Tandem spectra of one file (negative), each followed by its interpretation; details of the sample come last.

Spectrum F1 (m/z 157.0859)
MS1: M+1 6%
57.033	1	C3H5O- loss of C5H8O2
59.013	5	C2H3O2- loss of C6H10O
65.013	2
67.054	1	C5H7- loss of C3H6O3
71.013	6	C3H3O2- loss of C5H10O
71.049	1	C4H7O- loss of C4H6O2
73.028	1
74.992	1
78.972	1
79.980	2
83.049	8	C5H7O- loss of C3H6O2
85.065	22	C5H9O- loss of C3H4O2
89.013	1
90.970	8
91.029	1
92.049	5
93.053	15
95.049	1
101.060	1	C5H9O2- loss of C3H4O
109.064	2	C7H9O- loss of CH4O2
111.080	8	C7H11O- loss of CH2O2
113.060	1	C6H9O2- loss of C2H4O
113.096	9	C7H13O- loss of CO2
115.029	2
121.065	1	C8H9O- loss of 2 H2O
127.075	9	C7H11O2- loss of CH2O
130.040	6
139.075	19	C8H11O2- loss of H2O
155.070	3
157.086	100	C8H13O3- precursor
Annotation: The ion is C8H13O3-. Retention 156 s. Collision energy 35.

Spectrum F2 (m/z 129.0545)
57.033	32	C3H5O- loss of C3H4O2
59.012	26	C2H3O2- loss of C4H6O
63.971	21
64.988	18
82.969	20
83.049	53	C5H7O- loss of CH2O2
85.065	54	C5H9O- loss of CO2
87.071	19
111.044	47	C6H7O2- loss of H2O
129.055	100	C6H9O3- precursor
Annotation: The ion is C6H9O3-. Retention 205 s. Collision energy 35.

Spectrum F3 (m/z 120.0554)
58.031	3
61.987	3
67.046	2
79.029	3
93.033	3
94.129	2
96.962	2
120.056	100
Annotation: No confident match or formula. Retention 100 s. Collision energy 35.

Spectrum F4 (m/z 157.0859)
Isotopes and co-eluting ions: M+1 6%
57.033	2	C3H5O- loss of C5H8O2
59.013	6	C2H3O2- loss of C6H10O
67.054	2	C5H7- loss of C3H6O3
70.095	1
71.013	6	C3H3O2- loss of C5H10O
71.049	1
74.993	1
78.972	1
79.980	1
81.033	1
83.049	6	C5H7O- loss of C3H6O2
85.020	1
85.028	1
85.065	18	C5H9O- loss of C3H4O2
90.970	6
92.049	6
93.053	18
95.049	1
101.059	1	C5H9O2- loss of C3H4O
109.065	1	C7H9O- loss of CH4O2
111.080	9	C7H11O- loss of CH2O2
113.096	8	C7H13O- loss of CO2
117.963	1
121.065	2	C8H9O- loss of 2 H2O
127.075	11	C7H11O2- loss of CH2O
130.040	1
134.972	1
139.075	21	C8H11O2- loss of H2O
155.070	3
157.086	100	C8H13O3- precursor
Annotation: The ion is C8H13O3-. Retention 190 s. Collision energy 35.

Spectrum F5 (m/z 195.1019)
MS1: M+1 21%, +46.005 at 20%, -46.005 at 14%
57.033	2	C3H5O- loss of C8H10O2
59.013	4	C2H3O2- loss of C9H12O
69.033	13	C4H5O- loss of C7H10O2
81.033	5	C5H5O- loss of C6H10O2
83.049	52	C5H7O- loss of C6H8O2
95.049	5	C6H7O- loss of C5H8O2
96.959	29
97.028	3	C5H5O2- loss of C6H10O
97.065	7	C6H9O- loss of C5H6O2
100.901	2
100.913	2
107.049	3	C7H7O- loss of C4H8O2
109.029	3	C6H5O2- loss of C5H10O
109.065	4	C7H9O- loss of C4H6O2
111.044	5	C6H7O2- loss of C5H8O
119.085	2	C9H11- loss of C2H4O3
125.023	4	C6H5O3- loss of C5H10
125.060	2	C7H9O2- loss of C4H6O
126.031	3
130.992	6
133.101	13	C10H13- loss of CH2O3
135.080	10	C9H11O- loss of C2H4O2
137.060	4	C8H9O2- loss of C3H6O
147.081	3	C10H11O- loss of CH4O2
149.096	8	C10H13O- loss of CH2O2
151.039	7	C8H7O3- loss of C3H8
151.075	8	C9H11O2- loss of C2H4O
151.112	31	C10H15O- loss of CO2
153.091	4	C9H13O2- loss of C2H2O
176.894	5
176.928	6
177.055	3
177.091	13	C11H13O2- loss of H2O
195.102	100	C11H15O3- precursor
Annotation: The ion is C11H15O3-. Retention 98 s. Collision energy 35.

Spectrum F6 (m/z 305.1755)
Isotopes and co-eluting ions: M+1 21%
57.033	38	C3H5O-
59.013	38	C2H3O2-
67.018	11	C4H3O-
69.033	22	C4H5O-
71.049	54	C4H7O-
78.874	18
83.049	20	C5H7O-
85.028	20	C4H5O2-
93.033	18	C6H5O-
96.959	21
97.065	66	C6H9O-
108.020	40	C6H4O2-•
109.065	52	C7H9O- loss of C11H16O3
117.144	15
121.065	25	C8H9O- loss of C10H16O3
123.080	23	C8H11O- loss of C10H14O3
135.080	26	C9H11O- loss of C9H14O3
151.075	76	C9H11O2- loss of C9H14O2
163.112	20	C11H15O- loss of C7H10O3
177.128	18
180.878	14
185.060	38
189.128	18
195.102	20
203.144	16
221.118	16
221.188	21	C15H25O- loss of C3O3
243.175	45
249.092	22
261.187	17
277.087	58
287.165	45
305.175	100	C18H25O4- precursor
Annotation: The ion is C18H25O4-. Retention 85 s. Collision energy 35.
Possible structures for C18H26O4 [M-H]- (probability): 8-[2-oxo-5-(3-oxopent-1-enyl)cyclopentyl]oct-6-enoic acid, CCC(=O)C=CC1CCC(=O)C1CC=CCCCCC(=O)O 8%; CCC(=O)C=CC1CCC(O)C1CC#CCCCCC(=O)O 7%; none of these 85%

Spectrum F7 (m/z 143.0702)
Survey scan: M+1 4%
59.013	21	C2H3O2- loss of C5H8O
69.033	7	C4H5O- loss of C3H6O2
71.049	17	C4H7O- loss of C3H4O2
76.990	7
97.065	10	C6H9O- loss of CH2O2
99.044	11	C5H7O2- loss of C2H4O
99.925	13
113.060	19	C6H9O2- loss of CH2O
125.060	23	C7H9O2- loss of H2O
143.070	100	C7H11O3- precursor
Annotation: The ion is C7H11O3-. Retention 201 s. Collision energy 35.

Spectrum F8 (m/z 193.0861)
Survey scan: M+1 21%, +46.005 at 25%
59.013	19	C2H3O2- loss of C9H10O
65.038	6	C5H5- loss of C6H8O3
66.898	8
79.956	8
80.025	6
80.964	7
81.033	10	C5H5O- loss of C6H8O2
83.049	14	C5H7O- loss of C6H6O2
93.033	6	C6H5O- loss of C5H8O2
105.054	14	C4H9O3- loss of C7H4
106.041	7
107.049	6	C7H7O- loss of C4H6O2
121.028	8	C7H5O2- loss of C4H8O
147.080	7	C10H11O- loss of CH2O2
149.096	100	C10H13O- loss of CO2
165.091	11	C10H13O2- loss of CO
175.076	7
185.967	7
193.086	26	C11H13O3- precursor
Annotation: Tentative composition C11H13O3-. Retention 152 s. Collision energy 35.

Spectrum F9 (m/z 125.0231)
61.970	3
62.894	4
67.018	4
68.997	8	C3HO2- loss of C3H4O
69.033	28	C4H5O- loss of C2O2
79.018	6	C5H3O- loss of CH2O2
83.049	6
95.013	5	C5H3O2- loss of CH2O
97.028	100	C5H5O2- loss of CO
97.065	5
104.920	3
125.023	97	C6H5O3- precursor
Annotation: The ion is C6H5O3-. Retention 130 s. Collision energy 35.

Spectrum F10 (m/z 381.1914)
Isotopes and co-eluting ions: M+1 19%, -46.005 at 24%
57.033	18	C3H5O-
59.013	77	C2H3O2-
69.033	34	C4H5O-
71.013	30	C3H3O2-
72.992	63	C2HO3-
73.028	25	C3H5O2-
81.033	16	C5H5O-
83.049	29	C5H7O-
84.020	18
85.028	13	C4H5O2-
95.049	35	C6H7O-
97.028	21	C5H5O2-
97.065	11	C6H9O-
99.044	14	C5H7O2-
107.049	11	C7H7O-
109.065	30	C7H9O-
111.044	15	C6H7O2-
113.059	18	C6H9O2-
115.039	100	C5H7O3-
121.065	14	C8H9O-
123.044	10	C7H7O2-
125.060	11	C7H9O2-
127.039	10	C6H7O3-
129.055	14	C6H9O3-
135.080	15	C9H11O-
145.050	48	C6H9O4-
149.096	17	C10H13O-
155.070	14	C8H11O3-
157.050	15	C7H9O4-
167.107	22
181.086	14
195.102	22	C11H15O3- loss of C9H14O4
205.123	18
215.747	29
363.217	20
381.192	45	C20H29O7- precursor
Annotation: The ion is C20H29O7-. Retention 106 s. Collision energy 35.

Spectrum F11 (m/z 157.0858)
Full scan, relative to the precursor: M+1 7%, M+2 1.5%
57.033	2	C3H5O- loss of C5H8O2
59.013	6	C2H3O2- loss of C6H10O
65.013	3
67.054	1	C5H7- loss of C3H6O3
71.013	6	C3H3O2- loss of C5H10O
71.049	1	C4H7O- loss of C4H6O2
73.028	1	C3H5O2- loss of C5H8O
74.992	1
78.972	2
79.956	1
79.980	2
80.968	1
81.033	1
81.056	1
83.049	6	C5H7O- loss of C3H6O2
85.065	21	C5H9O- loss of C3H4O2
89.013	1
90.970	9
91.029	1
92.049	6
93.053	21
95.049	1
96.913	1
109.065	1	C7H9O- loss of CH4O2
111.080	10	C7H11O- loss of CH2O2
113.060	1	C6H9O2- loss of C2H4O
113.096	10	C7H13O- loss of CO2
115.029	2
121.065	2	C8H9O- loss of 2 H2O
127.075	8	C7H11O2- loss of CH2O
130.040	6
134.972	1
139.075	18	C8H11O2- loss of H2O
155.070	3
157.086	100	C8H13O3- precursor
Annotation: The ion is C8H13O3-. Retention 168 s. Collision energy 35.

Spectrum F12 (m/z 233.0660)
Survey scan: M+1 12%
73.028	22	C3H5O2- loss of C6H8O5
81.033	3
83.013	20	C4H3O2- loss of C5H10O5
83.049	16	C5H7O- loss of C4H6O6
85.028	100	C4H5O2- loss of C5H8O5
95.013	2
101.023	27	C4H5O3- loss of C5H8O4
111.007	5	C5H3O3- loss of C4H10O4
112.015	20	C5H4O3-•
113.023	25	C5H5O3- loss of C4H8O4
127.002	6	C5H3O4- loss of C4H10O3
203.055	7
214.913	2
215.056	24
233.066	4	C9H13O7- precursor
Annotation: Tentative composition C9H13O7-. Retention 167 s. Collision energy 35.

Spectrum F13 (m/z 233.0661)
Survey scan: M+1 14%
73.028	20	C3H5O2- loss of C6H8O5
81.033	2
83.013	18	C4H3O2- loss of C5H10O5
83.049	9	C5H7O- loss of C4H6O6
85.028	100	C4H5O2- loss of C5H8O5
95.012	3
101.023	28	C4H5O3- loss of C5H8O4
111.008	5	C5H3O3- loss of C4H10O4
112.015	23	C5H4O3-•
113.023	24	C5H5O3- loss of C4H8O4
127.003	6	C5H3O4- loss of C4H10O3
171.066	3
203.056	8
214.913	2
215.056	23
233.066	5	C9H13O7- precursor
Annotation: Tentative composition C9H13O7-. Retention 177 s. Collision energy 35.

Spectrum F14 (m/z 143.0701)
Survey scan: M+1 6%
59.013	23	C2H3O2- loss of C5H8O
69.067	7
69.079	6
69.081	6
71.013	9	C3H3O2- loss of C4H8O
71.049	25	C4H7O- loss of C3H4O2
78.926	7
97.065	12	C6H9O- loss of CH2O2
99.044	8	C5H7O2- loss of C2H4O
99.924	23
113.060	16	C6H9O2- loss of CH2O
125.060	19	C7H9O2- loss of H2O
127.033	6
143.070	100	C7H11O3- precursor
Annotation: The ion is C7H11O3-. Retention 190 s. Collision energy 35.

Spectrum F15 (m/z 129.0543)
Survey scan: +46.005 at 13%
82.909	26
83.049	64	C5H7O- loss of CH2O2
85.028	31	C4H5O2- loss of C2H4O
85.065	100	C5H9O- loss of CO2
111.044	35	C6H7O2- loss of H2O
129.055	82	C6H9O3- precursor
Annotation: The ion is C6H9O3-. Retention 181 s. Collision energy 35.

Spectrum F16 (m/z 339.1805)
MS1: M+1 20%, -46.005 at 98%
57.033	30	C3H5O-
59.013	54	C2H3O2-
69.033	30	C4H5O-
71.013	21	C3H3O2-
71.049	31	C4H7O-
73.028	22	C3H5O2-
81.033	32	C5H5O-
83.049	54	C5H7O-
84.020	27
85.028	28	C4H5O2-
95.049	41	C6H7O-
97.028	22	C5H5O2-
97.065	19	C6H9O-
109.065	59	C7H9O-
111.044	40	C6H7O2-
113.060	40	C6H9O2-
121.065	22	C8H9O-
123.080	66	C8H11O-
125.060	21	C7H9O2-
135.081	26	C9H11O-
139.076	24	C8H11O2-
151.075	54	C9H11O2- loss of C9H16O4
153.091	21	C9H13O2- loss of C9H14O4
163.112	20	C11H15O- loss of C7H12O5
167.071	23	C9H11O3- loss of C9H16O3
169.086	47	C9H13O3- loss of C9H14O3
181.122	31	C11H17O2- loss of C7H10O4
183.011	33
183.102	23
207.102	39
221.118	35
245.118	21
263.129	19
303.160	41
321.171	44
339.181	100	C18H27O6- precursor
Annotation: Tentative composition C18H27O6-. Retention 122 s. Collision energy 35.

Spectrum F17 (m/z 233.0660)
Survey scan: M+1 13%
73.028	22	C3H5O2- loss of C6H8O5
83.013	18	C4H3O2- loss of C5H10O5
83.049	6	C5H7O- loss of C4H6O6
85.028	100	C4H5O2- loss of C5H8O5
95.013	3
101.023	29	C4H5O3- loss of C5H8O4
111.007	5	C5H3O3- loss of C4H10O4
112.015	23	C5H4O3-•
113.023	25	C5H5O3- loss of C4H8O4
127.003	6	C5H3O4- loss of C4H10O3
171.066	2
203.055	10
215.055	25
233.067	5
Annotation: Tentative composition C9H13O7-. Retention 189 s. Collision energy 35.

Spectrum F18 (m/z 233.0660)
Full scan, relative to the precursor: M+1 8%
73.028	23	C3H5O2- loss of C6H8O5
83.013	18	C4H3O2- loss of C5H10O5
83.049	4	C5H7O- loss of C4H6O6
85.028	100	C4H5O2- loss of C5H8O5
95.012	2
101.023	28	C4H5O3- loss of C5H8O4
111.008	4	C5H3O3- loss of C4H10O4
112.015	23	C5H4O3-•
113.023	24	C5H5O3- loss of C4H8O4
127.003	5	C5H3O4- loss of C4H10O3
171.065	2
203.055	9
215.056	24
233.066	5	C9H13O7- precursor
Annotation: Tentative composition C9H13O7-. Retention 200 s. Collision energy 35.

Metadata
Instrument: Q Exactive
Material: marine particulate matter on filter
Dose: 90 nM
Time: 96 hours
Setting: Puget Sound seawater, 8 m depth, summer
Method: HILIC negative mode DDA
Treatment: 13C7,15N-labelled homarine
Latitude and longitude as deposited: 48.15 N, 123.01 W
Title: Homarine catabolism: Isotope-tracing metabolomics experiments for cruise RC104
